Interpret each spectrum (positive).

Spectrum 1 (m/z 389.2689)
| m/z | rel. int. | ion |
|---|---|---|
| 81.070 | 35 | C6H9+ |
| 95.086 | 45 | C7H11+ |
| 133.101 | 35 | C10H13+ |
| 147.117 | 72 | C11H15+ |
| 149.096 | 97 | C10H13O+ |
| 325.252 | 83 | C23H33O+ loss of CH2O2 + H2O |
| 335.237 | 34 | C24H31O+ loss of 3 H2O |
| 353.247 | 80 | C24H33O2+ loss of 2 H2O |
| 371.259 | 91 | C24H35O3+ loss of H2O |
| 389.270 | 100 | C24H37O4+ (precursor) |
Result: Composition C24H37O4+; not identified further. Likely class: Steroids and steroid derivatives. Confidence 1.00. Observed at 292 s.

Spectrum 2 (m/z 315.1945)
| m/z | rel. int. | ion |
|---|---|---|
| 109.101 | 12 | C8H13+ |
| 133.101 | 18 | C10H13+ |
| 147.081 | 100 | C10H11O+ |
| 148.084 | 12 |  |
| 163.112 | 77 | C11H15O+ |
| 187.112 | 11 | C13H15O+ |
| 251.179 | 11 | C19H23+ loss of CH2O2 + H2O |
| 269.190 | 31 | C19H25O+ loss of CH2O2 |
| 297.185 | 14 | C20H25O2+ loss of H2O |
| 315.196 | 41 | C20H27O3+ (precursor) |
Result: Composition C20H27O3+; not identified further. Confidence 1.00. Observed at 254 s.

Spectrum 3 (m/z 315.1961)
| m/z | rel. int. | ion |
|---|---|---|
| 81.070 | 15 | C6H9+ |
| 95.086 | 19 | C7H11+ |
| 187.112 | 14 | C13H15O+ |
| 193.032 | 14 |  |
| 213.128 | 29 | C15H17O+ |
| 251.179 | 28 | C19H23+ loss of CH2O2 + H2O |
| 269.190 | 57 | C19H25O+ loss of CH2O2 |
| 270.193 | 16 |  |
| 287.174 | 17 |  |
| 315.196 | 100 | C20H27O3+ (precursor) |
Result: Composition C20H27O3+; not identified further. Likely class: Prenol lipids. Confidence 1.00. Observed at 265 s.

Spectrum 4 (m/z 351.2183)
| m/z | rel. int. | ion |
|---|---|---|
| 95.086 | 42 | C7H11+ |
| 131.086 | 72 | C10H11+ |
| 151.075 | 100 | C9H11O2+ |
| 191.107 | 71 | C12H15O2+ |
| 205.122 | 46 | C13H17O2+ |
| 287.201 | 71 | C19H27O2+ loss of CH2O2 + H2O |
| 305.211 | 43 | C19H29O3+ loss of CH2O2 |
| 315.231 | 81 |  |
| 333.206 | 48 | C20H29O4+ loss of H2O |
| 351.215 | 71 | C20H31O5+ (precursor) |
Result: C20H31O5+; most likely C20H30O5 as [M+H]+. No structure assigned. Confidence 0.93. Observed at 258 s.

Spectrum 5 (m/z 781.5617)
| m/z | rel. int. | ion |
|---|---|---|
| 145.101 | 30 | C11H13+ |
| 149.133 | 13 | C11H17+ |
| 309.257 | 100 | C23H33+ |
| 310.260 | 20 |  |
| 337.252 | 26 | C24H33O+ |
| 355.264 | 83 | C24H35O2+ |
| 356.267 | 17 |  |
| 373.274 | 95 | C24H37O3+ |
| 374.277 | 22 |  |
| 391.285 | 33 | C24H39O4+ |
Result: Composition C48H77O8+; not identified further. Likely class: Steroids and steroid derivatives. Confidence 1.00. Observed at 285 s.

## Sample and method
Source: Rattus norvegicus
Acquired on: Q Exactive
Study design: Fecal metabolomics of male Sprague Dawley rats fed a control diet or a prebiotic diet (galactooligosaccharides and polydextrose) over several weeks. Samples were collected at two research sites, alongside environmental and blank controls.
Material: feces
Dataset: ONR RatStudy
Tags: Sleep Deprivation
Accession: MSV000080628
